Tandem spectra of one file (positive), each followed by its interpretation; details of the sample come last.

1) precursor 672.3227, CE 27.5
strong (>30%): 85.029 [C4H5O2+] 183.081 [C13H11O+] 211.075 [C14H11O2+] 243.102 [C15H15O3+] 313.180 [C20H25O3+]
medium (5-30%): 69.034 [C4H5O+] 97.029 [C5H5O2+] 127.039 [C6H7O3+] 145.050 [C6H9O4+] 163.060 [C6H11O5+] 212.079 225.091 [C15H13O2+] 281.154 [C19H21O2+] 314.183
weak (<5%): 57.034 61.029 [C2H5O2+] 81.034 [C5H5O+] 93.071 99.045 107.086 109.029 [C6H5O2+] 137.060 168.057 213.091 [C14H13O2+] 228.079 239.107 [C16H15O2+] 244.105 257.117
Annotation: C32H50NO14+; most likely C32H46O14 as [M+NH4]+. No structure assigned.

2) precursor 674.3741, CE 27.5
strong (>30%): 81.071 [C6H9+] 93.070 [C7H9+] 269.175 [C15H25O4+] 283.154 [C15H23O5+] 477.285 [C27H41O7+]
medium (5-30%): 55.055 [C4H7+] 57.034 [C3H5O+] 67.055 [C5H7+] 69.071 [C5H9+] 79.055 [C6H7+] 81.034 [C5H5O+] 83.050 [C5H7O+] 83.086 [C6H11+] 91.055 [C7H7+] 95.086 [C7H11+] 97.065 [C6H9O+] 105.070 [C8H9+] 107.086 [C8H11+] 117.070 [C9H9+] 119.086 [C9H11+] 121.101 [C9H13+] 131.086 [C10H11+] 135.117 [C10H15+] 145.101 [C11H13+] 149.133 [C11H17+] 163.112 [C11H15O+] 195.138 [C12H19O2+] 478.288
Annotation: C33H56NO13+; most likely C33H52O13 as [M+NH4]+. No structure assigned.

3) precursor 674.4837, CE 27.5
strong (>30%): 55.055 [C4H7+] 67.055 [C5H7+] 69.071 [C5H9+] 79.055 [C6H7+] 81.071 [C6H9+] 83.086 [C6H11+] 91.055 [C7H7+] 93.071 [C7H9+] 95.086 [C7H11+] 97.102 [C7H13+] 105.070 [C8H9+] 107.086 [C8H11+] 109.102 [C8H13+] 121.102 [C9H13+] 125.096 [C8H13O+] 135.117 [C10H15+] 139.112 [C9H15O+] 153.091 [C9H13O2+] 189.112 [C9H17O4+] 277.216 [C18H29O2+] 295.227 [C18H31O3+] 447.311 465.322 585.415 [C36H57O6+ (H11NO4 lost)] 603.426 [C36H59O7+ (H9NO3 lost)] 621.436 [C36H61O8+ (2 H2O + NH3 lost)]
medium (5-30%): 119.086 [C9H11+] 451.343 [C27H47O5+]
Annotation: C36H68NO10+; most likely C36H64O10 as [M+NH4]+. No structure assigned.

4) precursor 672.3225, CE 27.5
strong (>30%): 85.029 [C4H5O2+] 183.081 [C13H11O+] 211.075 [C14H11O2+] 243.102 [C15H15O3+] 313.180 [C20H25O3+]
medium (5-30%): 69.034 [C4H5O+] 81.034 [C5H5O+] 97.029 [C5H5O2+] 127.039 [C6H7O3+] 145.050 [C6H9O4+] 163.060 [C6H11O5+] 212.079 281.154 [C19H21O2+] 314.183
weak (<5%): 57.034 61.029 91.040 93.070 99.045 109.029 [C6H5O2+] 168.057 181.065 213.091 [C14H13O2+] 225.091 [C15H13O2+] 228.078 239.106 244.105 303.050
Annotation: C32H50NO14+; most likely C32H46O14 as [M+NH4]+. No structure assigned.

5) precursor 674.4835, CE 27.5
strong (>30%): 67.055 [C5H7+] 79.055 [C6H7+] 81.071 [C6H9+] 93.070 [C7H9+] 95.086 [C7H11+] 105.070 [C8H9+] 123.081 [C8H11O+] 151.075 [C9H11O2+]
medium (5-30%): 55.055 [C4H7+] 69.071 [C5H9+] 83.086 [C6H11+] 91.055 [C7H7+] 97.102 [C7H13+] 107.086 [C8H11+] 109.101 [C8H13+] 119.086 [C9H11+] 121.101 [C9H13+] 133.101 [C10H13+] 135.117 [C10H15+] 141.091 [C8H13O2+] 187.097 [C9H15O4+] 261.222 [C18H29O+] 279.232 [C18H31O2+] 297.242 [C18H33O3+] 435.346 [C27H47O4+] 447.309 453.357 [C27H49O5+] 603.425 [C36H59O7+ (H9NO3 lost)]
Annotation: C36H68NO10+; most likely C36H64O10 as [M+NH4]+. No structure assigned.

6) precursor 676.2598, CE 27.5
strong (>30%): 137.060 [C8H9O2+] 151.075 [C9H11O2+] 153.018 [C7H5O4+] 203.107 [C13H15O2+] 327.159 [C20H23O4+]
medium (5-30%): 69.034 [C4H5O+] 79.055 [C6H7+] 81.034 [C5H5O+] 81.071 [C6H9+] 85.029 [C4H5O2+] 91.055 [C7H7+] 93.070 [C7H9+] 95.050 [C6H7O+] 97.029 [C5H5O2+] 105.070 [C8H9+] 107.086 [C8H11+] 109.029 [C6H5O2+] 121.101 [C9H13+] 127.039 [C6H7O3+] 143.034 [C6H7O4+] 149.096 [C10H13O+] 151.040 [C8H7O3+] 165.091 [C10H13O2+] 171.029 [C7H7O5+] 188.083 221.117 [C13H17O3+] 297.060 [C13H13O8+] 315.071 [C13H15O9+]
Annotation: C33H42NO14+; most likely C33H38O14 as [M+NH4]+. No structure assigned.
Candidates for C33H38O14 [M+NH4]+, with the chance of each: COc1cc(C2OC(c3ccc(OC4OC(COC(=O)c5cc(O)c(O)c(O)c5)C(O)C(O)C4O)c(OC)c3)C(C)C2C)ccc1O (in silico): 0.10 | none of these: 0.90

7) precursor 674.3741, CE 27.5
strong (>30%): 81.071 [C6H9+] 93.070 [C7H9+] 269.175 [C15H25O4+] 283.154 [C15H23O5+] 477.284 [C27H41O7+]
medium (5-30%): 55.055 [C4H7+] 57.034 [C3H5O+] 67.055 [C5H7+] 69.071 [C5H9+] 79.055 [C6H7+] 81.034 [C5H5O+] 83.050 [C5H7O+] 83.086 [C6H11+] 85.029 [C4H5O2+] 91.055 [C7H7+] 95.050 [C6H7O+] 95.086 [C7H11+] 105.070 [C8H9+] 107.086 [C8H11+] 117.070 [C9H9+] 119.086 [C9H11+] 121.101 [C9H13+] 133.101 [C10H13+] 135.117 [C10H15+] 145.101 [C11H13+] 163.112 [C11H15O+] 267.159 [C15H23O4+] 478.288
Annotation: C33H56NO13+; most likely C33H52O13 as [M+NH4]+. No structure assigned.

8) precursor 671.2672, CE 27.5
strong (>30%): 671.267 [C33H44NaO13+ (precursor)]
medium (5-30%): 69.088 189.052 [C9H10NaO3+] 216.076 [C11H13NaO3+•] 233.078 [C11H14NaO4+] 234.086 [C11H15NaO4+•] 247.094 [C12H16NaO4+] 429.152 [C21H26NaO8+] 443.168 [C22H28NaO8+] 444.174 [C22H29NaO8+•]
weak (<5%): 137.060 [C8H9O2+] 147.044 [C9H7O2+] 151.039 [C8H7O3+] 161.060 [C10H9O2+] 175.076 [C11H11O2+] 201.053 [C10H10NaO3+] 202.060 [C10H11NaO3+•] 203.069 [C10H12NaO3+] 205.047 [C9H10NaO4+] 215.067 [C11H12NaO3+] 217.084 [C11H14NaO3+] 219.063 [C10H12NaO4+] 232.072 235.092 248.098 445.184 [C22H30NaO8+] 459.163 [C22H28NaO9+] 641.258 [C32H42NaO12+ (CH2O lost)]
Annotation: C33H44NaO13+; most likely C33H44O13 as [M+Na]+. No structure assigned.

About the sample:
Organism listed for the study: Callistemon rigidus
Instrument: Q Exactive
Data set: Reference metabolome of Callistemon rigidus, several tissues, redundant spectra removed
